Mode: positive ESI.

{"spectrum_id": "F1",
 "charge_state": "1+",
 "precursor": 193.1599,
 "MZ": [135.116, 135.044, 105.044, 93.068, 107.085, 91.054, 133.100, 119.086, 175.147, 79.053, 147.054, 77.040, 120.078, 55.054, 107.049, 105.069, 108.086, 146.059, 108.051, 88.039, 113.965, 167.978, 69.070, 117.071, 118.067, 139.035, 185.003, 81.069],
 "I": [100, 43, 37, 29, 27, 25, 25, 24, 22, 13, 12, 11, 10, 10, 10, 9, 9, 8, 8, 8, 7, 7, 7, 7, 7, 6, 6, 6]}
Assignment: Ion formula C13H21O+; adduct and structure open. Eluted at 2.0 min.
Assigned peaks: 175.147 C13H19+ loss of H2O; 135.116 C10H15+ loss of C3H6O; 133.100 C10H13+ loss of C3H8O; 119.086 C9H11+ loss of C4H10O; 107.085 C8H11+ loss of C5H10O; 105.069 C8H9+ loss of C5H12O; 91.054 C7H7+; 81.069 C6H9+; 77.040 C6H5+; 69.070 C5H9+; 55.054 C4H7+
Possible structures for C13H20O [M+H]+ (probability): Ionone, CC(=O)C=CC1C(C)=CCCC1(C)C (0.24); beta-ionone, CC(=O)C=CC1=C(C)CCCC1(C)C (0.12); gamma-ionone, C=C1CCCC(C)(C)C1C=CC(C)=O (0.10); none of these (0.54)

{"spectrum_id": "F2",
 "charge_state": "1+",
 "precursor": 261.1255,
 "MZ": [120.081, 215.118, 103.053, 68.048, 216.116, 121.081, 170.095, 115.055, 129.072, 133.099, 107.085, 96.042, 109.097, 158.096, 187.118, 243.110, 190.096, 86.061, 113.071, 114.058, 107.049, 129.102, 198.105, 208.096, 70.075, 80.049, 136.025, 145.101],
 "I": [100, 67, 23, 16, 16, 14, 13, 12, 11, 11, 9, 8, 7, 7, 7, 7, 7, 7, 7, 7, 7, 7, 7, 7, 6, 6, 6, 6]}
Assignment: C14H17N2O3+; most likely C14H16N2O3 as [M+H]+. No structure assigned. Likely class: Carboxylic acids and derivatives. Eluted at 2.2 min.
Assigned peaks: 215.118 C13H15N2O+ loss of CH2O2; 208.096 C11H14NO3+ loss of C3H3N; 170.095 C12H12N+ loss of C2H5NO3; 158.096 C11H12N+; 145.101 C11H13+; 129.102 C6H13N2O+; 120.081 C8H10N+; 115.055 C9H7+; 113.071 C5H9N2O+; 107.085 C8H11+; 107.049 C7H7O+; 103.053 C8H7+; 86.061 C4H8NO+; 80.049 C5H6N+; 68.048 C4H6N+
Possible structures for C14H16N2O3 [M+H]+ (probability): cyclo(-L-Phe-D-6-Hyp), O=C1C(Cc2ccccc2)N=C(O)C2(O)CCCN12 (0.20); 3S-hydroxylcyclo(S-Pro-S-Phe), O=C1NC(Cc2ccccc2)C(=O)N2C(O)CCC12 (0.14); cyclo(Phe-4-Hyp), O=C1C(Cc2ccccc2)N=C(O)C2CC(O)CN12 (0.11); none of these (0.55)

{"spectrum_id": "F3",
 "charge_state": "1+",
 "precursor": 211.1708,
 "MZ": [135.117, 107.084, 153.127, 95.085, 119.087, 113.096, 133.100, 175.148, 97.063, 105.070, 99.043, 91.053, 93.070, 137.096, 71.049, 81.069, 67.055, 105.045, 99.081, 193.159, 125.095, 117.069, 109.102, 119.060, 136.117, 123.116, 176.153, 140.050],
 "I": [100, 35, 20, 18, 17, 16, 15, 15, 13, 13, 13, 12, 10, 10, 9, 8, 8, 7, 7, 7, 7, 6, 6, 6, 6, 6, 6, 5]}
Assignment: C13H23O2+; most likely C13H22O2 as [M+H]+. No structure assigned. Eluted at 2.2 min.
Assigned peaks: 193.159 C13H21O+ loss of H2O; 175.148 C13H19+ loss of 2 H2O; 153.127 C10H17O+ loss of C3H6O; 137.096 C9H13O+ loss of C4H10O; 135.117 C10H15+ loss of C3H8O2; 133.100 C10H13+ loss of C3H10O2; 123.116 C9H15+ loss of C4H8O2; 113.096 C7H13O+ loss of C6H10O; 105.070 C8H9+; 99.081 C6H11O+; 95.085 C7H11+; 93.070 C7H9+; 81.069 C6H9+; 71.049 C4H7O+; 67.055 C5H7+

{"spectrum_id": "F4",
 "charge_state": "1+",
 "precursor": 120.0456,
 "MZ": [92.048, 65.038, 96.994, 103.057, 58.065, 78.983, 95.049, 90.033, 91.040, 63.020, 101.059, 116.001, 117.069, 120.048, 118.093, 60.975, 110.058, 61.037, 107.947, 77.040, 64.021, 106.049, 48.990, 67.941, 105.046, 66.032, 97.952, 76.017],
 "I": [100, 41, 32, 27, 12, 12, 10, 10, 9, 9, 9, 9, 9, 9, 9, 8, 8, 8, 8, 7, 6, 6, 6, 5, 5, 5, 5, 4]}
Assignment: C7H6NO+; most likely C7H5NO as [M+H]+. No structure assigned. Eluted at 2.2 min.
Assigned peaks: 92.048 C6H6N+ loss of CO; 90.033 C6H4N+ loss of CH2O; 65.038 C5H5+ loss of C2HNO
Possible structures for C7H5NO [M+H]+ (probability): 2-Hydroxybenzonitrile, N#Cc1ccccc1O (0.10); Anthranil, c1ccc2nocc2c1 (0.05); N-[(E)-hex-3-en-1,5-diyn-3-yl]formamide, C#CC=C(C#C)NC=O (0.03); none of these (0.82)

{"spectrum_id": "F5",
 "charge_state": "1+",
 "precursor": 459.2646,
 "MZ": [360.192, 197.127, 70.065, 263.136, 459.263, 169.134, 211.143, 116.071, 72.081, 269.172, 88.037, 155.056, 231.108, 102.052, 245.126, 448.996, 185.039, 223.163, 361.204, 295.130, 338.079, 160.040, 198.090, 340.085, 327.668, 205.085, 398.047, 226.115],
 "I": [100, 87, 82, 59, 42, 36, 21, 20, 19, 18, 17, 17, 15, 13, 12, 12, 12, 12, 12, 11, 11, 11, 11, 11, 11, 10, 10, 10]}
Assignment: C24H35N4O5+; most likely C24H34N4O5 as [M+H]+. No structure assigned. Likely class: Polypeptides. Eluted at 2.3 min.
Assigned peaks: 459.263 C24H35N4O5+ (precursor); 361.204 C22H25N4O+ loss of C2H10O4; 360.192 C19H26N3O4+ loss of C5H9NO; 295.130 C14H19N2O5+; 263.136 C9H19N4O5+; 231.108 C8H15N4O4+; 211.143 C11H19N2O2+; 205.085 C12H13O3+; 197.127 C10H17N2O2+; 169.134 C9H17N2O+; 160.040 C9H6NO2+; 155.056 C5H7N4O2+; 116.071 C5H10NO2+; 72.081 C4H10N+; 70.065 C4H8N+
Possible structures for C24H34N4O5 [M+H]+ (probability): CC(C)C(N)C(=O)N1CCCC1C(=O)NC(Cc1ccccc1)C(=O)N1CCCC1C(=O)O (in silico) (0.13); CC(C)C(N)C(=O)N1CCCC1C(=O)N1CCCC1C(=O)NC(Cc1ccccc1)C(=O)O (in silico) (0.08); none of these (0.79)

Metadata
Organism: Stachybotrys
Acquired on: Xevo G2 Q-Tof
Data set: Stachybotrys at
